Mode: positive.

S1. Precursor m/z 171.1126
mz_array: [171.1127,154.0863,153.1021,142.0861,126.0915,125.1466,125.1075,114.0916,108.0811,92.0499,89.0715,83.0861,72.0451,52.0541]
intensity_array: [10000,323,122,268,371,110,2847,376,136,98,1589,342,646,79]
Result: The ion is C8H15N2O2+. (p = 0.99). Retention 20.6 min. CE 35.
Annotated peaks: 171.1127 = precursor; 154.0863 = C8H12NO2+ (NH3 lost); 153.1021 = C8H13N2O+ (H2O lost); 142.0861 = C7H12NO2+ (CH3N lost); 126.0915 = C7H12NO+ (CH3NO lost); 125.1075 = C7H13N2+ (CH2O2 lost); 114.0916 = C6H12NO+ (C2H3NO lost); 108.0811 = C7H10N+ (CH5NO2 lost); 89.0715 = C3H9N2O+ (C5H6O lost); 83.0861 = C6H11+ (C2H4N2O2 lost); 72.0451 = C3H6NO+ (C5H9NO lost)
Chance of each structure for C8H14N2O2 [M+H]+: 1,5-diazecane-2,6-dione, O=C1CCCCNC(=O)CCN1 0.10; something else 0.90

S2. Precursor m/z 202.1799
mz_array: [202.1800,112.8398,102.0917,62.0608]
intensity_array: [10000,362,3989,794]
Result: The ion is C11H24NO2+. (p = 0.98). Retention 21.0 min. CE 35.
Annotated peaks: 202.1800 = precursor; 102.0917 = C5H12NO+; 62.0608 = C2H8NO+
Chance of each structure for C11H23NO2 [M+H]+: 4-Hydroxy-1-(2-hydroxyethyl)-2,2,6,6-tetramethylpiperidine, CC1(C)CC(O)CC(C)(C)N1CCO 0.25; something else 0.75

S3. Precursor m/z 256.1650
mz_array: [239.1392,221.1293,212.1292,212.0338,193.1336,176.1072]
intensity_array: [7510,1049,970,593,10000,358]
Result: C12H22N3O3+; most likely C12H18N2O3 as [M+NH4]+. No structure assigned. (p = 0.94). Retention 21.3 min. CE 35.
Annotated peaks: 239.1392 = C12H19N2O3+ (NH3 lost); 221.1293 = C12H17N2O2+ (H2O + NH3 lost); 212.1292 = C11H18NO3+ (CH4N2 lost); 193.1336 = C11H17N2O+ (CH5NO2 lost)

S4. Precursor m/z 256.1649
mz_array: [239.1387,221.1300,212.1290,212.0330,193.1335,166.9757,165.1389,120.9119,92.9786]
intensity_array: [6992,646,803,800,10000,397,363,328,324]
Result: C12H22N3O3+; most likely C12H18N2O3 as [M+NH4]+. No structure assigned. (p = 0.94). Retention 20.9 min. CE 35.
Annotated peaks: 239.1387 = C12H19N2O3+ (NH3 lost); 212.1290 = C11H18NO3+ (CH4N2 lost); 193.1335 = C11H17N2O+ (CH5NO2 lost)

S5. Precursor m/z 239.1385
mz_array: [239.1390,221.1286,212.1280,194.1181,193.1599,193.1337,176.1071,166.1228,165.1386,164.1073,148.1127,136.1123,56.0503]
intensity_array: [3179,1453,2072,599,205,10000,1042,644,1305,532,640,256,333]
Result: The ion is C12H19N2O3+. Likely class: Carboxylic acids and derivatives. (p = 0.98). Retention 22.1 min. CE 35.
Annotated peaks: 239.1390 = precursor; 221.1286 = C12H17N2O2+ (H2O lost); 212.1280 = C11H18NO3+ (HCN lost); 194.1181 = C11H16NO2+ (CH3NO lost); 193.1337 = C11H17N2O+ (CH2O2 lost); 176.1071 = C11H14NO+ (CH5NO2 lost); 166.1228 = C10H16NO+ (C2H3NO2 lost); 165.1386 = C10H17N2+ (C2H2O3 lost); 164.1073 = C10H14NO+ (C2H5NO2 lost); 148.1127 = C10H14N+ (C2H5NO3 lost)
Chance of each structure for C12H18N2O3 [M+H]+: O=C(O)C1C2CNCC(C2)C2CCCC(=O)N21 0.04; 2-amino-6-(2-formyl-5-methylpyrrol-1-yl)hexanoic acid, Cc1ccc(C=O)n1CCCCC(N)C(=O)O (in silico) 0.04; O=C(O)C1CC2(CN1)CC1(CCCC1)NC2=O 0.03; something else 0.89

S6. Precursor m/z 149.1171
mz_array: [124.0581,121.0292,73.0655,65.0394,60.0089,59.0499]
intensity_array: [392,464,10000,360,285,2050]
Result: C7H17O3+; most likely C7H16O3 as [M+H]+. No structure assigned. Likely class: Organooxygen compounds. (p = 0.98). Retention 20.6 min. CE 35.
Annotated peaks: 73.0655 = C4H9O+ (C3H8O2 lost); 59.0499 = C3H7O+ (C4H10O2 lost)
Chance of each structure for C7H16O3 [M+H]+: 1-(1-methoxypropan-2-yloxy)propan-2-ol, COCC(C)OCC(C)O 0.21; 2-(2-methoxypropoxy)propan-1-ol, COC(C)COC(C)CO 0.03; something else 0.76

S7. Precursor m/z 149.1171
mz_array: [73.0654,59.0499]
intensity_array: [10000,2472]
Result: C7H17O3+; most likely C7H16O3 as [M+H]+. No structure assigned. Likely class: Organooxygen compounds. (p = 0.98). Retention 21.0 min. CE 35.
Annotated peaks: 73.0654 = C4H9O+ (C3H8O2 lost); 59.0499 = C3H7O+ (C4H10O2 lost)
Chance of each structure for C7H16O3 [M+H]+: 1-(1-methoxypropan-2-yloxy)propan-2-ol, COCC(C)OCC(C)O 0.21; 2-(2-methoxypropoxy)propan-1-ol, COC(C)COC(C)CO 0.03; something else 0.76

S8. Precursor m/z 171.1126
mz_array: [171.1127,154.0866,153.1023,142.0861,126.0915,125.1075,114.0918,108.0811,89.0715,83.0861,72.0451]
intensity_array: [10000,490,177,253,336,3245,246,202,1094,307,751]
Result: The ion is C8H15N2O2+. (p = 0.99). Retention 22.2 min. CE 35.
Annotated peaks: 171.1127 = precursor; 154.0866 = C8H12NO2+ (NH3 lost); 153.1023 = C8H13N2O+ (H2O lost); 142.0861 = C7H12NO2+ (CH3N lost); 126.0915 = C7H12NO+ (CH3NO lost); 125.1075 = C7H13N2+ (CH2O2 lost); 114.0918 = C6H12NO+ (C2H3NO lost); 108.0811 = C7H10N+ (CH5NO2 lost); 89.0715 = C3H9N2O+ (C5H6O lost); 83.0861 = C6H11+ (C2H4N2O2 lost); 72.0451 = C3H6NO+ (C5H9NO lost)
Chance of each structure for C8H14N2O2 [M+H]+: 1,5-diazecane-2,6-dione, O=C1CCCCNC(=O)CCN1 0.10; something else 0.90

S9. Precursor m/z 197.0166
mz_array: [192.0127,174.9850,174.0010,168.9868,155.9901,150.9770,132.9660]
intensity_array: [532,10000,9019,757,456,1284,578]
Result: No confident match or formula. Retention 21.1 min. CE 35.

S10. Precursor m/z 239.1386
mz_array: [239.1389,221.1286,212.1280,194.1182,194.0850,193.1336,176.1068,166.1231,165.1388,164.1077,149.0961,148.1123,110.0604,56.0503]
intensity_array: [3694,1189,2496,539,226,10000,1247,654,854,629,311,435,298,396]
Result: The ion is C12H19N2O3+. Likely class: Carboxylic acids and derivatives. (p = 0.98). Retention 21.3 min. CE 35.
Annotated peaks: 239.1389 = precursor; 221.1286 = C12H17N2O2+ (H2O lost); 212.1280 = C11H18NO3+ (HCN lost); 194.1182 = C11H16NO2+ (CH3NO lost); 193.1336 = C11H17N2O+ (CH2O2 lost); 176.1068 = C11H14NO+ (CH5NO2 lost); 166.1231 = C10H16NO+ (C2H3NO2 lost); 165.1388 = C10H17N2+ (C2H2O3 lost); 164.1077 = C10H14NO+ (C2H5NO2 lost); 148.1123 = C10H14N+ (C2H5NO3 lost)

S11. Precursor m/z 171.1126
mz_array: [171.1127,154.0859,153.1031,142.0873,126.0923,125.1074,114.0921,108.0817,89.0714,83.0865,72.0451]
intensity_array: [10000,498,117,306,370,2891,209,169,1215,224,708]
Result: The ion is C8H15N2O2+. (p = 0.99). Retention 21.4 min. CE 35.
Annotated peaks: 171.1127 = precursor; 154.0859 = C8H12NO2+ (NH3 lost); 153.1031 = C8H13N2O+ (H2O lost); 142.0873 = C7H12NO2+ (CH3N lost); 126.0923 = C7H12NO+ (CH3NO lost); 125.1074 = C7H13N2+ (CH2O2 lost); 114.0921 = C6H12NO+ (C2H3NO lost); 108.0817 = C7H10N+ (CH5NO2 lost); 89.0714 = C3H9N2O+ (C5H6O lost); 83.0865 = C6H11+ (C2H4N2O2 lost); 72.0451 = C3H6NO+ (C5H9NO lost)
Chance of each structure for C8H14N2O2 [M+H]+: 1,5-diazecane-2,6-dione, O=C1CCCCNC(=O)CCN1 0.10; something else 0.90

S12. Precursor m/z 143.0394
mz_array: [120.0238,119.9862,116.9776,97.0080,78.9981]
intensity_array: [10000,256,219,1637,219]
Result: Unknown. Retention 20.7 min. CE 35.

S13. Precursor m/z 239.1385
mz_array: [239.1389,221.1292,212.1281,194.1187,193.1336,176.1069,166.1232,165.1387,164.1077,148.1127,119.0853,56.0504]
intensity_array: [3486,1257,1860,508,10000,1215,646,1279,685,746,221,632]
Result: The ion is C12H19N2O3+. Likely class: Carboxylic acids and derivatives. (p = 0.98). Retention 20.5 min. CE 35.
Annotated peaks: 239.1389 = precursor; 221.1292 = C12H17N2O2+ (H2O lost); 212.1281 = C11H18NO3+ (HCN lost); 194.1187 = C11H16NO2+ (CH3NO lost); 193.1336 = C11H17N2O+ (CH2O2 lost); 176.1069 = C11H14NO+ (CH5NO2 lost); 166.1232 = C10H16NO+ (C2H3NO2 lost); 165.1387 = C10H17N2+ (C2H2O3 lost); 164.1077 = C10H14NO+ (C2H5NO2 lost); 148.1127 = C10H14N+ (C2H5NO3 lost); 56.0504 = C3H6N+
Chance of each structure for C12H18N2O3 [M+H]+: O=C(O)C1C2CNCC(C2)C2CCCC(=O)N21 0.04; 2-amino-6-(2-formyl-5-methylpyrrol-1-yl)hexanoic acid, Cc1ccc(C=O)n1CCCCC(N)C(=O)O (in silico) 0.04; O=C(O)C1CC2(CN1)CC1(CCCC1)NC2=O 0.03; something else 0.89

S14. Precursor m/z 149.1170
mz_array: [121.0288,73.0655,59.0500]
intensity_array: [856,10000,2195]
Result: C7H17O3+; most likely C7H16O3 as [M+H]+. No structure assigned. Likely class: Organooxygen compounds. (p = 0.98). Retention 21.8 min. CE 35.
Annotated peaks: 73.0655 = C4H9O+ (C3H8O2 lost); 59.0500 = C3H7O+ (C4H10O2 lost)
Chance of each structure for C7H16O3 [M+H]+: 1-(1-methoxypropan-2-yloxy)propan-2-ol, COCC(C)OCC(C)O 0.21; 2-(2-methoxypropoxy)propan-1-ol, COC(C)COC(C)CO 0.03; something else 0.76

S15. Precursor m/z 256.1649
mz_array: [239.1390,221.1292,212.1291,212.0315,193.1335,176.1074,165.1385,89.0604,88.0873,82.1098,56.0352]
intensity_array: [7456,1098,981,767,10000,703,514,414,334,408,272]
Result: C12H22N3O3+; most likely C12H18N2O3 as [M+NH4]+. No structure assigned. (p = 0.94). Retention 20.4 min. CE 35.
Annotated peaks: 239.1390 = C12H19N2O3+ (NH3 lost); 221.1292 = C12H17N2O2+ (H2O + NH3 lost); 212.1291 = C11H18NO3+ (CH4N2 lost); 193.1335 = C11H17N2O+ (CH5NO2 lost); 176.1074 = C11H14NO+ (CH8N2O2 lost); 165.1385 = C10H17N2+ (C2H5NO3 lost)

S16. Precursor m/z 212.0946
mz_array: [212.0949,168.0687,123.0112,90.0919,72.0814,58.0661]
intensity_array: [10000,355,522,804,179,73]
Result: The ion is C7H18NO4S+. Likely class: Organic sulfonic acids and derivatives. (p = 1.00). Retention 21.2 min. CE 35.
Annotated peaks: 212.0949 = precursor; 168.0687 = C5H14NO3S+ (C2H4O lost); 123.0112 = C3H7O3S+ (C4H11NO lost); 90.0919 = C4H12NO+; 72.0814 = C4H10N+; 58.0661 = C3H8N+

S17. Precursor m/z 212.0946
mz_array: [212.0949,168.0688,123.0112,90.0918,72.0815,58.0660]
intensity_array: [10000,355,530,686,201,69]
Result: The ion is C7H18NO4S+. Likely class: Organic sulfonic acids and derivatives. (p = 1.00). Retention 20.3 min. CE 35.
Annotated peaks: 212.0949 = precursor; 168.0688 = C5H14NO3S+ (C2H4O lost); 123.0112 = C3H7O3S+ (C4H11NO lost); 90.0918 = C4H12NO+; 72.0815 = C4H10N+; 58.0660 = C3H8N+

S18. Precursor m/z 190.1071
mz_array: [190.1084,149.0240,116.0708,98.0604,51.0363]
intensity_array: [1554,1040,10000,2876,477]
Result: The ion is C8H16NO4+. Likely class: Carboxylic acids and derivatives. (p = 1.00). Retention 21.6 min. CE 35.
Annotated peaks: 190.1084 = precursor; 116.0708 = C5H10NO2+ (C3H6O2 lost); 98.0604 = C5H8NO+ (C3H8O3 lost)

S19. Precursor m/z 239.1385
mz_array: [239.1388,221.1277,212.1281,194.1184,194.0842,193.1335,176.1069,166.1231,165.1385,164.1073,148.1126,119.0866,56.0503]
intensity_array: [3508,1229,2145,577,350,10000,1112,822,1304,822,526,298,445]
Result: The ion is C12H19N2O3+. Likely class: Carboxylic acids and derivatives. (p = 0.98). Retention 21.7 min. CE 35.
Annotated peaks: 239.1388 = precursor; 221.1277 = C12H17N2O2+ (H2O lost); 212.1281 = C11H18NO3+ (HCN lost); 194.1184 = C11H16NO2+ (CH3NO lost); 193.1335 = C11H17N2O+ (CH2O2 lost); 176.1069 = C11H14NO+ (CH5NO2 lost); 166.1231 = C10H16NO+ (C2H3NO2 lost); 165.1385 = C10H17N2+ (C2H2O3 lost); 164.1073 = C10H14NO+ (C2H5NO2 lost); 148.1126 = C10H14N+ (C2H5NO3 lost); 56.0503 = C3H6N+
Chance of each structure for C12H18N2O3 [M+H]+: O=C(O)C1C2CNCC(C2)C2CCCC(=O)N21 0.04; 2-amino-6-(2-formyl-5-methylpyrrol-1-yl)hexanoic acid, Cc1ccc(C=O)n1CCCCC(N)C(=O)O (in silico) 0.04; O=C(O)C1CC2(CN1)CC1(CCCC1)NC2=O 0.03; something else 0.89

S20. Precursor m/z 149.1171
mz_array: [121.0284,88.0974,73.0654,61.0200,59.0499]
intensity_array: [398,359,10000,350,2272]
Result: C7H17O3+; most likely C7H16O3 as [M+H]+. No structure assigned. Likely class: Organooxygen compounds. (p = 0.98). Retention 21.4 min. CE 35.
Annotated peaks: 73.0654 = C4H9O+ (C3H8O2 lost); 59.0499 = C3H7O+ (C4H10O2 lost)
Chance of each structure for C7H16O3 [M+H]+: 1-(1-methoxypropan-2-yloxy)propan-2-ol, COCC(C)OCC(C)O 0.21; 2-(2-methoxypropoxy)propan-1-ol, COC(C)COC(C)CO 0.03; something else 0.76

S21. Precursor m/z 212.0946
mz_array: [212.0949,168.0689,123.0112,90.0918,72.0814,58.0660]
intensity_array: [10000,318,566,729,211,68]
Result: The ion is C7H18NO4S+. Likely class: Organic sulfonic acids and derivatives. (p = 1.00). Retention 20.8 min. CE 35.
Annotated peaks: 212.0949 = precursor; 168.0689 = C5H14NO3S+ (C2H4O lost); 123.0112 = C3H7O3S+ (C4H11NO lost); 90.0918 = C4H12NO+; 72.0814 = C4H10N+; 58.0660 = C3H8N+

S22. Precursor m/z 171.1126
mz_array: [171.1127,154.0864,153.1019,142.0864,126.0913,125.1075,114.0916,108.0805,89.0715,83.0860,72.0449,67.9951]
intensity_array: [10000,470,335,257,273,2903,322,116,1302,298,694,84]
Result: The ion is C8H15N2O2+. (p = 0.99). Retention 21.0 min. CE 35.
Annotated peaks: 171.1127 = precursor; 154.0864 = C8H12NO2+ (NH3 lost); 153.1019 = C8H13N2O+ (H2O lost); 142.0864 = C7H12NO2+ (CH3N lost); 126.0913 = C7H12NO+ (CH3NO lost); 125.1075 = C7H13N2+ (CH2O2 lost); 114.0916 = C6H12NO+ (C2H3NO lost); 89.0715 = C3H9N2O+ (C5H6O lost); 83.0860 = C6H11+ (C2H4N2O2 lost); 72.0449 = C3H6NO+ (C5H9NO lost)
Chance of each structure for C8H14N2O2 [M+H]+: 1,5-diazecane-2,6-dione, O=C1CCCCNC(=O)CCN1 0.10; something else 0.90

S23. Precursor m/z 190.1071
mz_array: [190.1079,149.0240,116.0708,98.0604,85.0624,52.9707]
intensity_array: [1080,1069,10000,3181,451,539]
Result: The ion is C8H16NO4+. Likely class: Carboxylic acids and derivatives. (p = 1.00). Retention 21.1 min. CE 35.
Annotated peaks: 190.1079 = precursor; 116.0708 = C5H10NO2+ (C3H6O2 lost); 98.0604 = C5H8NO+ (C3H8O3 lost)

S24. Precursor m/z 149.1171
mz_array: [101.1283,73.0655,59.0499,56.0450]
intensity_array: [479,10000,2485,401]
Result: The ion is C7H17O3+. Likely class: Organooxygen compounds. (p = 0.99). Retention 20.2 min. CE 35.
Annotated peaks: 73.0655 = C4H9O+ (C3H8O2 lost); 59.0499 = C3H7O+ (C4H10O2 lost)
Chance of each structure for C7H16O3 [M+H]+: 1-(1-methoxypropan-2-yloxy)propan-2-ol, COCC(C)OCC(C)O 0.11; something else 0.89

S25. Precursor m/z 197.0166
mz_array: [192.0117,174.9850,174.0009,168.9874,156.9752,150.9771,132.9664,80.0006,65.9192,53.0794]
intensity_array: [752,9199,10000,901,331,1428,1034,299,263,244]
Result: Unknown. Retention 20.3 min. CE 35.

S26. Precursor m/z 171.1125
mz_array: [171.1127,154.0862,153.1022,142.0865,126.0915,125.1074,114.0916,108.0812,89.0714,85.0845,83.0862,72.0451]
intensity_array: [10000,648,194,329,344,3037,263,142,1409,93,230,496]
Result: The ion is C8H15N2O2+. (p = 0.99). Retention 21.8 min. CE 35.
Annotated peaks: 171.1127 = precursor; 154.0862 = C8H12NO2+ (NH3 lost); 153.1022 = C8H13N2O+ (H2O lost); 142.0865 = C7H12NO2+ (CH3N lost); 126.0915 = C7H12NO+ (CH3NO lost); 125.1074 = C7H13N2+ (CH2O2 lost); 114.0916 = C6H12NO+ (C2H3NO lost); 108.0812 = C7H10N+ (CH5NO2 lost); 89.0714 = C3H9N2O+ (C5H6O lost); 83.0862 = C6H11+ (C2H4N2O2 lost); 72.0451 = C3H6NO+ (C5H9NO lost)
Chance of each structure for C8H14N2O2 [M+H]+: 1,5-diazecane-2,6-dione, O=C1CCCCNC(=O)CCN1 0.10; something else 0.90

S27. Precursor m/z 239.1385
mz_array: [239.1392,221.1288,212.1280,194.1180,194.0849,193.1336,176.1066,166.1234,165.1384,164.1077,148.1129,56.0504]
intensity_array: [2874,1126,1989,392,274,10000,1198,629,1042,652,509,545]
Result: The ion is C12H19N2O3+. Likely class: Carboxylic acids and derivatives. (p = 0.98). Retention 20.9 min. CE 35.
Annotated peaks: 239.1392 = precursor; 221.1288 = C12H17N2O2+ (H2O lost); 212.1280 = C11H18NO3+ (HCN lost); 193.1336 = C11H17N2O+ (CH2O2 lost); 176.1066 = C11H14NO+ (CH5NO2 lost); 166.1234 = C10H16NO+ (C2H3NO2 lost); 165.1384 = C10H17N2+ (C2H2O3 lost); 164.1077 = C10H14NO+ (C2H5NO2 lost); 148.1129 = C10H14N+ (C2H5NO3 lost); 56.0504 = C3H6N+

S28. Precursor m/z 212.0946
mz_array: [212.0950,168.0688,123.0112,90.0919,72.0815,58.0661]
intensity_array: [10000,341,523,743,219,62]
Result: The ion is C7H18NO4S+. Likely class: Organic sulfonic acids and derivatives. (p = 1.00). Retention 22.0 min. CE 35.
Annotated peaks: 212.0950 = precursor; 168.0688 = C5H14NO3S+ (C2H4O lost); 123.0112 = C3H7O3S+ (C4H11NO lost); 90.0919 = C4H12NO+; 72.0815 = C4H10N+; 58.0661 = C3H8N+

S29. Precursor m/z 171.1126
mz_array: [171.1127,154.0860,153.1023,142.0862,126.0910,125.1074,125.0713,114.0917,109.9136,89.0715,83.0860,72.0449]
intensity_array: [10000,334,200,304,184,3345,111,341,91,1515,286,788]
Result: The ion is C8H15N2O2+. (p = 0.99). Retention 20.2 min. CE 35.
Annotated peaks: 171.1127 = precursor; 154.0860 = C8H12NO2+ (NH3 lost); 153.1023 = C8H13N2O+ (H2O lost); 142.0862 = C7H12NO2+ (CH3N lost); 126.0910 = C7H12NO+ (CH3NO lost); 125.1074 = C7H13N2+ (CH2O2 lost); 114.0917 = C6H12NO+ (C2H3NO lost); 89.0715 = C3H9N2O+ (C5H6O lost); 83.0860 = C6H11+ (C2H4N2O2 lost); 72.0449 = C3H6NO+ (C5H9NO lost)
Chance of each structure for C8H14N2O2 [M+H]+: 1,5-diazecane-2,6-dione, O=C1CCCCNC(=O)CCN1 0.10; something else 0.90

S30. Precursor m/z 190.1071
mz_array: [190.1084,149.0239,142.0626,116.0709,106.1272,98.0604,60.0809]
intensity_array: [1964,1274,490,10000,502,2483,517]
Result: The ion is C8H16NO4+. Likely class: Carboxylic acids and derivatives. (p = 1.00). Retention 20.5 min. CE 35.
Annotated peaks: 190.1084 = precursor; 116.0709 = C5H10NO2+ (C3H6O2 lost); 98.0604 = C5H8NO+ (C3H8O3 lost); 60.0809 = C3H10N+

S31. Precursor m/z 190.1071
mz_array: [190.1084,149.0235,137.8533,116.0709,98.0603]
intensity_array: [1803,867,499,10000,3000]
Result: The ion is C8H16NO4+. Likely class: Carboxylic acids and derivatives. (p = 1.00). Retention 22.2 min. CE 35.
Annotated peaks: 190.1084 = precursor; 116.0709 = C5H10NO2+ (C3H6O2 lost); 98.0603 = C5H8NO+ (C3H8O3 lost)

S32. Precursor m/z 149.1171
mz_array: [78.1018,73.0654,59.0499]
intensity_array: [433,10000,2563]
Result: The ion is C7H17O3+. Likely class: Organooxygen compounds. (p = 0.99). Retention 22.2 min. CE 35.
Annotated peaks: 73.0654 = C4H9O+ (C3H8O2 lost); 59.0499 = C3H7O+ (C4H10O2 lost)

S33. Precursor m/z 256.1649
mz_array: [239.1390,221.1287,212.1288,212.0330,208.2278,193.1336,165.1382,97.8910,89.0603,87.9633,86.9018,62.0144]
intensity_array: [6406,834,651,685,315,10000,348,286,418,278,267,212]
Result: C12H22N3O3+; most likely C12H18N2O3 as [M+NH4]+. No structure assigned. (p = 0.94). Retention 21.9 min. CE 35.
Annotated peaks: 239.1390 = C12H19N2O3+ (NH3 lost); 221.1287 = C12H17N2O2+ (H2O + NH3 lost); 212.1288 = C11H18NO3+ (CH4N2 lost); 193.1336 = C11H17N2O+ (CH5NO2 lost)

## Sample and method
Sample origin: Mus musculus
Acquired on: Thermo Q Exactive Orbitrap
Preparation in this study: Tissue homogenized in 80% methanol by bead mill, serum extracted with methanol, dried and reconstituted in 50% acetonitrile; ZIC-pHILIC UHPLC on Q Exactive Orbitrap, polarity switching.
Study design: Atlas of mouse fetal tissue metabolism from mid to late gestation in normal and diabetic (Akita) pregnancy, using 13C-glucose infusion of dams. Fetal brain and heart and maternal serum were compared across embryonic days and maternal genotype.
Treatment: 13C-glucose infusion of dam for 3 hours
Material: fetal brain
Health: normal pregnancy (euglycemic)
Time: embryonic day 18
Genotype: wild type dam
Project: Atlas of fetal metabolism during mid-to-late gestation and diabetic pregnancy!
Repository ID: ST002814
